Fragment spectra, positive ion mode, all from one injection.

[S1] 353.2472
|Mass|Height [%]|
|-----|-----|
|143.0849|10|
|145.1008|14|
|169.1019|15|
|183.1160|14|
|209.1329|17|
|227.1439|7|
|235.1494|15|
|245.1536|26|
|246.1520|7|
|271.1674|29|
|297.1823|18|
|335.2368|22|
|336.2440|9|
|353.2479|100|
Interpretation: Composition C24H33O2+; not identified further. May be an in-source fragment. RT = 5.2 min.
Annotated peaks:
m/z 143.0849 C11H11+
m/z 145.1008 C11H13+
m/z 169.1019 C13H13+
m/z 183.1160 C14H15+
m/z 209.1329 C16H17+
m/z 227.1439 C16H19O+
m/z 235.1494 C18H19+
m/z 245.1536 C16H21O2+
m/z 271.1674 C18H23O2+ loss of C6H10
m/z 297.1823 C20H25O2+ loss of C4H8
m/z 335.2368 C24H31O+ loss of H2O
m/z 353.2479 precursor

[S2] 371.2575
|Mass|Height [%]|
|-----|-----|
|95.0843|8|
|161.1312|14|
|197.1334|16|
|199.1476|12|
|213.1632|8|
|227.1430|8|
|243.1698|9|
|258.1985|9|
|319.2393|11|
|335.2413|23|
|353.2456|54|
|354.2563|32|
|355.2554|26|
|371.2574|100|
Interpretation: Composition C24H35O3+; not identified further. May be an in-source fragment. RT = 5.2 min.
Annotated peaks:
m/z 95.0843 C7H11+
m/z 161.1312 C12H17+
m/z 197.1334 C15H17+
m/z 199.1476 C15H19+
m/z 213.1632 C16H21+
m/z 227.1430 C16H19O+
m/z 353.2456 C24H33O2+ loss of H2O
m/z 371.2574 precursor

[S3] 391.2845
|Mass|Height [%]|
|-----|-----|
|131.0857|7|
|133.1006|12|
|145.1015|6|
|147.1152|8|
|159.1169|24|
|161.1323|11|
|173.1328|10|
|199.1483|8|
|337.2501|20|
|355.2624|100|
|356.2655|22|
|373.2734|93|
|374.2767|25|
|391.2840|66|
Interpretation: Composition C24H39O4+; not identified further. RT = 5.3 min.
Annotated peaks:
m/z 131.0857 C10H11+
m/z 133.1006 C10H13+
m/z 145.1015 C11H13+
m/z 147.1152 C11H15+
m/z 159.1169 C12H15+
m/z 161.1323 C12H17+
m/z 173.1328 C13H17+
m/z 199.1483 C15H19+
m/z 337.2501 C24H33O+ loss of 3 H2O
m/z 355.2624 C24H35O2+ loss of 2 H2O
m/z 373.2734 C24H37O3+ loss of H2O
m/z 391.2840 precursor

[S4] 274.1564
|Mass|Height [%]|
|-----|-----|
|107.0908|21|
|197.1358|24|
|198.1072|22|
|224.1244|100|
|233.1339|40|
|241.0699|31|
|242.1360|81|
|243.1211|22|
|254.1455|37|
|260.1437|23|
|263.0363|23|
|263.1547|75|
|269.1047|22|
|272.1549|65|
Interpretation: No confident match or formula. RT = 5.3 min

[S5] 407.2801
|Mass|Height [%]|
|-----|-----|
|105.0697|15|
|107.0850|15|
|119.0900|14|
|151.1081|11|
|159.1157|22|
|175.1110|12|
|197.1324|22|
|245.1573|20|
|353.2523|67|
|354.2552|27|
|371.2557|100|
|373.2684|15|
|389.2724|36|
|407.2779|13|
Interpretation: Composition C24H39O5+; not identified further. RT = 5.4 min.
Annotated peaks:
m/z 105.0697 C8H9+
m/z 107.0850 C8H11+
m/z 159.1157 C12H15+
m/z 175.1110 C12H15O+
m/z 197.1324 C15H17+
m/z 371.2557 C24H35O3+ loss of 2 H2O
m/z 389.2724 C24H37O4+ loss of H2O
m/z 407.2779 precursor

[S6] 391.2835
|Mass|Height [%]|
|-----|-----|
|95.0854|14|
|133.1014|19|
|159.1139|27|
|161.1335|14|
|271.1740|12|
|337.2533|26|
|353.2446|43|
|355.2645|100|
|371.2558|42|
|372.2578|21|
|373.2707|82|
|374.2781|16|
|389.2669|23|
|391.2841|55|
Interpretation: Composition C24H39O4+; not identified further. RT = 5.5 min.
Annotated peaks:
m/z 95.0854 C7H11+
m/z 133.1014 C10H13+
m/z 161.1335 C12H17+
m/z 337.2533 C24H33O+ loss of 3 H2O
m/z 355.2645 C24H35O2+ loss of 2 H2O
m/z 373.2707 C24H37O3+ loss of H2O
m/z 391.2841 precursor

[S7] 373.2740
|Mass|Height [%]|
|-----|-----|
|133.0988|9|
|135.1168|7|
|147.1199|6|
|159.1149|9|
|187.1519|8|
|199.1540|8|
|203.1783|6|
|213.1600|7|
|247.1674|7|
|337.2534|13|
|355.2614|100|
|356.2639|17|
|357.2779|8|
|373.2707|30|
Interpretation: Composition C24H37O3+; not identified further. RT = 5.8 min.
Annotated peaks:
m/z 135.1168 C10H15+
m/z 203.1783 C15H23+
m/z 247.1674 C16H23O2+
m/z 337.2534 C24H33O+ loss of 2 H2O
m/z 355.2614 C24H35O2+ loss of H2O
m/z 373.2707 precursor

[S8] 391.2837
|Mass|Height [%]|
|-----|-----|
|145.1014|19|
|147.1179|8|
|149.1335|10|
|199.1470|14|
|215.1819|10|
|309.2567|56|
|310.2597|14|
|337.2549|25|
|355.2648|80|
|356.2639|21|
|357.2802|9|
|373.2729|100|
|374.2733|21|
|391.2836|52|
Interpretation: Tentative: 12-Ketolithocholic acid (C24H38O4, [M+H]+), CC(CCC(=O)O)C1CCC2C3CCC4CC(O)CCC4(C)C3CC(=O)C12C, or a close isomer. RT = 6.3 min.
Annotated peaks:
m/z 145.1014 C11H13+
m/z 149.1335 C11H17+
m/z 199.1470 C15H19+
m/z 309.2567 C23H33+ loss of CH6O4
m/z 337.2549 C24H33O+ loss of 3 H2O
m/z 355.2648 C24H35O2+ loss of 2 H2O
m/z 373.2729 C24H37O3+ loss of H2O
m/z 391.2836 precursor

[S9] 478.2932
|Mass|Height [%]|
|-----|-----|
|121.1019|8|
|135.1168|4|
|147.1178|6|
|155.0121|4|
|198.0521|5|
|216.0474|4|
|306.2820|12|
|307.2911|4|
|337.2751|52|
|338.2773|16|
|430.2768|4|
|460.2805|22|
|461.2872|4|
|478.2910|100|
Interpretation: lysophosphatidylethanolamine; LPE 18:2; C23H44NO7P; [M+H]+. RT = 7.2 min.
Annotated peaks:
m/z 121.1019 C9H13+
m/z 135.1168 C10H15+
m/z 147.1178 C11H15+
m/z 198.0521 C5H13NO5P+
m/z 306.2820 C20H36NO+
m/z 337.2751 C21H37O3+
m/z 460.2805 C23H43NO6P+ loss of H2O
m/z 478.2910 precursor

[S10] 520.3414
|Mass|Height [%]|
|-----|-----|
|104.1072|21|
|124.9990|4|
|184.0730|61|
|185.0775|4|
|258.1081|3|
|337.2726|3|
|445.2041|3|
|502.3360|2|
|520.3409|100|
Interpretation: LPC 18:2, C26H50NO7P, [M+H]+; lysophosphatidylcholine by its class-specific fragments. RT = 7.3 min.
Annotated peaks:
m/z 104.1072 C5H14NO+
m/z 124.9990 C2H6O4P+
m/z 184.0730 C5H15NO4P+
m/z 258.1081 C8H21NO6P+
m/z 337.2726 C21H37O3+
m/z 520.3409 precursor

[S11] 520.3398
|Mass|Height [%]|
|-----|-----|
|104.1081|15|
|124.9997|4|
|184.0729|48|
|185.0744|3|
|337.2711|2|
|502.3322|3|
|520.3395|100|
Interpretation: Lipid: LPC 18:2 (C26H50NO7P, [M+H]+). RT = 7.3 min.
Annotated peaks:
m/z 104.1081 C5H14NO+
m/z 124.9997 C2H6O4P+
m/z 184.0729 C5H15NO4P+
m/z 337.2711 C21H37O3+
m/z 502.3322 C26H49NO6P+ loss of H2O
m/z 520.3395 precursor

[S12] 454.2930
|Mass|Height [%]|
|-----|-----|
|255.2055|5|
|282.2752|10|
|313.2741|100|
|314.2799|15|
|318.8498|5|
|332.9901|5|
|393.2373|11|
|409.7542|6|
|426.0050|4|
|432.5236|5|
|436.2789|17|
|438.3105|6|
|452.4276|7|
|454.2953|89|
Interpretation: Lipid: LPE 16:0 (C21H44NO7P, [M+H]+). RT = 7.5 min.
Annotated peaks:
m/z 313.2741 C19H37O3+
m/z 393.2373 C19H38O6P+ loss of C2H7NO
m/z 436.2789 C21H43NO6P+ loss of H2O
m/z 454.2953 precursor

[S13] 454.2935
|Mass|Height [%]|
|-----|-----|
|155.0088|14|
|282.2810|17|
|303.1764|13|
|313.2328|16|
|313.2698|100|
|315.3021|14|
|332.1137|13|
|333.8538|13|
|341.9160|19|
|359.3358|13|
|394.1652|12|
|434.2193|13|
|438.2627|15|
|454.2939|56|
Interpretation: Level 3: LPE 16:0 | C21H44NO7P | [M+H]+. RT = 7.5 min.
Annotated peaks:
m/z 155.0088 C3H8O5P+
m/z 282.2810 C18H36NO+
m/z 438.2627 C20H41NO7P+ loss of CH4
m/z 454.2939 precursor

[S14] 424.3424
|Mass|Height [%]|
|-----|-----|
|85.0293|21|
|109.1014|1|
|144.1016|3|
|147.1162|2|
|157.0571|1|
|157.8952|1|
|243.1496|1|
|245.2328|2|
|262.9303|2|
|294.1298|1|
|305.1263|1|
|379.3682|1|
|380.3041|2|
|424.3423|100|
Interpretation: Composition C25H46NO4+; not identified further. Likely class: Fatty Acyls. RT = 7.6 min.
Annotated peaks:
m/z 85.0293 C4H5O2+
m/z 109.1014 C8H13+
m/z 144.1016 C7H14NO2+
m/z 147.1162 C11H15+
m/z 424.3423 precursor

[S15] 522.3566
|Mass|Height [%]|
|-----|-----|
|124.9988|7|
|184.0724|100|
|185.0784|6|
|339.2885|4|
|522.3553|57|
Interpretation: Composition C26H53NO7P+; not identified further. RT = 7.6 min.
Annotated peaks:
m/z 124.9988 C2H6O4P+
m/z 184.0724 C5H15NO4P+
m/z 339.2885 C21H39O3+
m/z 522.3553 precursor

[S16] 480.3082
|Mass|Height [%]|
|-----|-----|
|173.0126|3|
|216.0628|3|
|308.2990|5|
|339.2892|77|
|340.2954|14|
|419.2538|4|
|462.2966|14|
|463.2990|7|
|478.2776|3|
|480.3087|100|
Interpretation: Lipid: LPE 18:1 (C23H46NO7P, [M+H]+). RT = 7.7 min.
Annotated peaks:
m/z 216.0628 C5H15NO6P+
m/z 339.2892 C21H39O3+
m/z 419.2538 C21H40O6P+ loss of C2H7NO
m/z 462.2966 C23H45NO6P+ loss of H2O
m/z 480.3087 precursor

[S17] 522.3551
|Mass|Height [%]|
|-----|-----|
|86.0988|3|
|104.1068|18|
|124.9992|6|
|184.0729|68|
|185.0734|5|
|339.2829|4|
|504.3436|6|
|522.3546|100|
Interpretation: Level 3: LPC 18:1 | C26H52NO7P | [M+H]+. RT = 7.8 min.
Annotated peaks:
m/z 104.1068 C5H14NO+
m/z 124.9992 C2H6O4P+
m/z 184.0729 C5H15NO4P+
m/z 504.3436 C26H51NO6P+ loss of H2O
m/z 522.3546 precursor

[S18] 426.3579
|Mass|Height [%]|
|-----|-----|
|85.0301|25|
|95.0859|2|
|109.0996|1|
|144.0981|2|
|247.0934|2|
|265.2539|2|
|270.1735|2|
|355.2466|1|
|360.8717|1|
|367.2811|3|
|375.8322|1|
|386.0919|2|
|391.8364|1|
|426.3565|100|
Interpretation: Composition C25H48NO4+; not identified further. RT = 8.1 min.
Annotated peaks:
m/z 85.0301 C4H5O2+
m/z 95.0859 C7H11+
m/z 109.0996 C8H13+
m/z 265.2539 C18H33O+
m/z 367.2811 C22H39O4+ loss of C3H9N
m/z 426.3565 precursor

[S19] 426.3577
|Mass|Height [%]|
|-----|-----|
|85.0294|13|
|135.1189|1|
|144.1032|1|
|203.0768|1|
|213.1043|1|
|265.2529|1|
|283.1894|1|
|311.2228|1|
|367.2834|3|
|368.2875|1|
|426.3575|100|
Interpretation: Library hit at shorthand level: CAR 18:1 | C25H47NO4 | [M+H]+. RT = 8.1 min.
Annotated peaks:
m/z 85.0294 C4H5O2+
m/z 144.1032 C7H14NO2+
m/z 265.2529 C18H33O+
m/z 283.1894 C16H27O4+
m/z 311.2228 C18H31O4+
m/z 367.2834 C22H39O4+ loss of C3H9N
m/z 426.3575 precursor

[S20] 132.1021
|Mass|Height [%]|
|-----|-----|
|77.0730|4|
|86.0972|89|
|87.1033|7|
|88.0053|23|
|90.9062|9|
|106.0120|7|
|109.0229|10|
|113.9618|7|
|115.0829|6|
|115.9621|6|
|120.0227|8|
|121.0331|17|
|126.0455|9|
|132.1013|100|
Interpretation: Ion C6H14NO2+, likely [M+H]+ of C6H13NO2; structure open. RT = 8.2 min.
Structure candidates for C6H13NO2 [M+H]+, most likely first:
Leucine, CC(C)CC(N)C(=O)O 8%
Isoleucine, CCC(C)C(N)C(=O)O 5%
something else 87%
Annotated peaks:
m/z 86.0972 C5H12N+ loss of CH2O2
m/z 132.1013 precursor

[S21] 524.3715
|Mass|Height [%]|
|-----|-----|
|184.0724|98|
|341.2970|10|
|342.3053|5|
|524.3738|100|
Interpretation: Composition C26H55NO7P+; not identified further. Likely class: Glycerophospholipids. RT = 8.3 min.
Annotated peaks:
m/z 184.0724 C5H15NO4P+
m/z 524.3738 precursor

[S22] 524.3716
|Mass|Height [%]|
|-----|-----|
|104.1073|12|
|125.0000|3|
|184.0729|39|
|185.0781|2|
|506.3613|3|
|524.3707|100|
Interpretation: lysophosphatidylcholine; LPC 18:0; C26H54NO7P; [M+H]+. RT = 8.4 min.
Annotated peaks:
m/z 104.1073 C5H14NO+
m/z 125.0000 C2H6O4P+
m/z 184.0729 C5H15NO4P+
m/z 506.3613 C26H53NO6P+ loss of H2O
m/z 524.3707 precursor

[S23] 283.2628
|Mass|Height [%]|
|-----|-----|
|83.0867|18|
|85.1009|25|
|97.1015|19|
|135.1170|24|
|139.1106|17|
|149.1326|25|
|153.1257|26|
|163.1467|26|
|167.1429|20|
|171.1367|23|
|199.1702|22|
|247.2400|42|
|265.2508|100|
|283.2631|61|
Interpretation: Composition C18H35O2+; not identified further. RT = 8.5 min.
Annotated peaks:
m/z 83.0867 C6H11+
m/z 85.1009 C6H13+
m/z 97.1015 C7H13+
m/z 135.1170 C10H15+
m/z 139.1106 C9H15O+
m/z 149.1326 C11H17+
m/z 153.1257 C10H17O+
m/z 167.1429 C11H19O+
m/z 171.1367 C10H19O2+
m/z 199.1702 C12H23O2+ loss of C6H12
m/z 247.2400 C18H31+ loss of 2 H2O
m/z 265.2508 C18H33O+ loss of H2O
m/z 283.2631 precursor

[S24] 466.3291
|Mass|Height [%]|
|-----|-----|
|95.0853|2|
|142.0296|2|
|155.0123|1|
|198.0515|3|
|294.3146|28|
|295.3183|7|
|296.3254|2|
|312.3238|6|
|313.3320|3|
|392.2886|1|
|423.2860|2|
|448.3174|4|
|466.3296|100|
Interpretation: Ion C23H49NO6P+, likely [M+H]+ of C23H48NO6P; structure open. RT = 8.6 min.
Structure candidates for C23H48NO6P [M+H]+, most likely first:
CCCCCCCCC=CCCCCCCCCNCCOP(=O)(O)OCC(O)CO (in silico) 9%
something else 91%
Annotated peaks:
m/z 95.0853 C7H11+
m/z 198.0515 C5H13NO5P+
m/z 294.3146 C20H40N+
m/z 312.3238 C20H42NO+
m/z 392.2886 C20H43NO4P+ loss of C3H6O2
m/z 423.2860 C21H44O6P+ loss of C2H5N
m/z 448.3174 C23H47NO5P+ loss of H2O
m/z 466.3296 precursor

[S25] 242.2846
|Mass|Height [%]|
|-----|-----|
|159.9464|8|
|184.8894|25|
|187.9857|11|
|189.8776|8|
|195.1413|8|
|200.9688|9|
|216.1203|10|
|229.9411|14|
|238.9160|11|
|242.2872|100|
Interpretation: Unknown. RT = 11.0 min

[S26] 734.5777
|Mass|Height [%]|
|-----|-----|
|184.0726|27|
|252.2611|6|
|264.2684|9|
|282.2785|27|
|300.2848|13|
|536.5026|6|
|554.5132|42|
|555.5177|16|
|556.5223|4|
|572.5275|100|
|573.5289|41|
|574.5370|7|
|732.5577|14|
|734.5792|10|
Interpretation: Ion C40H80NO10+, likely [M+H]+ of C40H79NO10; structure open. RT = 11.8 min.
Annotated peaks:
m/z 264.2684 C18H34N+
m/z 282.2785 C18H36NO+
m/z 536.5026 C34H66NO3+
m/z 554.5132 C34H68NO4+
m/z 572.5275 C34H70NO5+
m/z 574.5370 C34H72NO5+
m/z 734.5792 precursor

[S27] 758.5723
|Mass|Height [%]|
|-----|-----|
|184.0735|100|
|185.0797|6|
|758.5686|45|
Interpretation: Level 3: PC 34:2 | C42H80NO8P | [M+H]+. Only the total of carbons and double bonds is known. RT = 12.0 min.
Annotated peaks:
m/z 184.0735 C5H15NO4P+
m/z 758.5686 precursor

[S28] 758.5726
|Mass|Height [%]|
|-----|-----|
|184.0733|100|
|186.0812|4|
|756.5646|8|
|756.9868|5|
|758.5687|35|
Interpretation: Level 3: PC 34:2 | C42H80NO8P | [M+H]+. RT = 12.0 min.
Annotated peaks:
m/z 184.0733 C5H15NO4P+

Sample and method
Species: Mus musculus
Instrument: maXis
This injection: health: NASH, obesity, HCC; extract: ethanol-water (9:1); material: feces; antibiotics: none; strain: C57Bl/6; treatment: high-fat diet; genotype: wild type; time: 11 months; method: reverse phase C18, ESI positive, maXis Impact HD
Project: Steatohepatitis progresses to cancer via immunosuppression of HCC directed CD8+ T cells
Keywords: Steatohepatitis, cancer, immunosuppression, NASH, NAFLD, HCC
